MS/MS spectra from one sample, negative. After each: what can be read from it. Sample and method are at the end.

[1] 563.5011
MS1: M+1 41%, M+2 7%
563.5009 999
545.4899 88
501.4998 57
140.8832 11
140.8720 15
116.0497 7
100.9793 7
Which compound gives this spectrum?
Main product ions: 545.4899 C36H65O3-, 501.4998 C35H65O-. Ion C36H67O4-, likely [M-H]- of C36H68O4; structure open. tR 656 s. CE 25.

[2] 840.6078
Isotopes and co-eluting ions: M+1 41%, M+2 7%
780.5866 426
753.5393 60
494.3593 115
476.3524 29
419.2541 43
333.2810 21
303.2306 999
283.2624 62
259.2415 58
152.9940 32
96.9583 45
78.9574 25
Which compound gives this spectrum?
Assigned ions: 780.5866 C45H83NO7P-, 303.2306 C20H31O2-. Ion C47H87NO9P-, likely [M+HCOO]- of C46H86NO7P; structure open. Likely class: Glycerophospholipids. tR 653 s. CE 25.

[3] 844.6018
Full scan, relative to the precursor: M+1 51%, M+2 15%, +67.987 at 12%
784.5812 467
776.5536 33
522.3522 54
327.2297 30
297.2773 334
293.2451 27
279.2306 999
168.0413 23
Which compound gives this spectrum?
Head-group and chain ions give phosphatidylcholine: PC 18:2_19:0, C45H86NO8P, [M+HCOO]-. tR 658 s. CE 25.

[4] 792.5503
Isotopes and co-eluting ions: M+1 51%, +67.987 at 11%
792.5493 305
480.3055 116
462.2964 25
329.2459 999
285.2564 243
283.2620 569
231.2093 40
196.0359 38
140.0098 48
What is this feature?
Peaks explained: 329.2459 C22H33O2-, 283.2620 C18H35O2-. Fragments are those of a phosphatidylethanolamine. Mass fits PE 18:0_22:5, C45H80NO8P, as [M-H]-. Chain lengths come from the fragments; sn-positions and double-bond positions are open. tR 658 s. CE 25.

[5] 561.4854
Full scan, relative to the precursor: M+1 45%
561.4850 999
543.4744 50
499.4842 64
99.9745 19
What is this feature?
Main product ions: 543.4744 C36H63O3-, 499.4842 C35H63O-. Ion formula C36H65O4-; adduct and structure open. Likely class: Fatty Acyls. tR 654 s. CE 25.
Structure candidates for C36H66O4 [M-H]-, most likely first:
- CCCCCCCCC1C(CCCCCC)C=CC(CCCCCCCC(=O)O)C1CCCCCCCC(=O)O: 0.12
- CCCCCCCCC1C(CCCCCCCC(=O)O)C=CC(CCCCCC)C1CCCCCCCC(=O)O: 0.03
- not listed: 0.85

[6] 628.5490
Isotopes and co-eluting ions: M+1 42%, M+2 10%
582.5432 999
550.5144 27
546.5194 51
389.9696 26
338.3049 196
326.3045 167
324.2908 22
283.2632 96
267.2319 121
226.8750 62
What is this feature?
Ion formula C37H74NO6-; adduct and structure open. tR 656 s. CE 25.

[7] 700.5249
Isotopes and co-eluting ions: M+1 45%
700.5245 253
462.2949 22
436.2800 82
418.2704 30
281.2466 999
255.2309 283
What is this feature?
Assigned ions: 281.2466 C18H33O2-, 255.2309 C16H31O2-. Ion C39H75NO7P-, likely [M-H]- of C39H76NO7P; structure open. Likely class: Glycerophospholipids. tR 663 s. CE 25.

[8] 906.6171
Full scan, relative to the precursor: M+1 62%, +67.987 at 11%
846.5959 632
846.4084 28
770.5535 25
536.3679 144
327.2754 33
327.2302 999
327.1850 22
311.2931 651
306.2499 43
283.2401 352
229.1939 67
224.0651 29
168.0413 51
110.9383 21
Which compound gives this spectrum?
Head-group and chain ions give phosphatidylcholine: PC 20:0_22:6, C50H88NO8P, [M+HCOO]-. Chain lengths come from the fragments; sn-positions and double-bond positions are open. tR 659 s. CE 25.

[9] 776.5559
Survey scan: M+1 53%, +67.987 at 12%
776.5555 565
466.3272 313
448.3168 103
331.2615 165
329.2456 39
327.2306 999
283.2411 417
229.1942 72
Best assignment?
Peaks explained: 466.3272 C23H49NO6P-, 331.2615 C22H35O2-, 327.2306 C22H31O2-, 283.2411 C21H31-. Ion formula C45H79NO7P-; adduct and structure open. Likely class: Glycerophospholipids. tR 657 s. CE 25.

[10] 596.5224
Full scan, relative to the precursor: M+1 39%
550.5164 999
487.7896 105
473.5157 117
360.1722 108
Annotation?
Ion formula C36H70NO5-; adduct and structure open. Likely class: Sphingolipids. tR 658 s. CE 25.

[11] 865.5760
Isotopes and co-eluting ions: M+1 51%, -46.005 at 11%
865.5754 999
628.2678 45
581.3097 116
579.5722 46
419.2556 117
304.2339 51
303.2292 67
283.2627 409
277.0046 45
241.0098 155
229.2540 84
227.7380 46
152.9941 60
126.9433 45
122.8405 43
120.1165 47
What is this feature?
Fragments: 419.2556 C28H35O3-, 283.2627 C18H35O2-, 241.0098 C6H10O8P-, 152.9941 C3H6O5P-. [M-H]- of PI 18:0_18:0, C45H87O13P (rule-based lipid annotation). tR 665 s. CE 25.

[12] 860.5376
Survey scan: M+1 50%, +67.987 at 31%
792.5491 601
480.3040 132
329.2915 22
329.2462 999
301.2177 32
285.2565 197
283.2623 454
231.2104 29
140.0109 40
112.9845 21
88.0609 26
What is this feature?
Lipid PE 40:5 (C45H80NO8P, [M-H+HCOONa]-); chains and positions are not fixed. Another ion of the same compound would help confirm this. tR 657 s. CE 25.

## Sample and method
MS platform: Thermo Q Exactive Plus Orbitrap
This injection: method: negative mode, reversed phase C18; run type: pooled QC; material: Liver; chromatography: Reversed phase; ACQUITY UPLC CSH C18 (100 x 2.1mm,1.7um)
Title: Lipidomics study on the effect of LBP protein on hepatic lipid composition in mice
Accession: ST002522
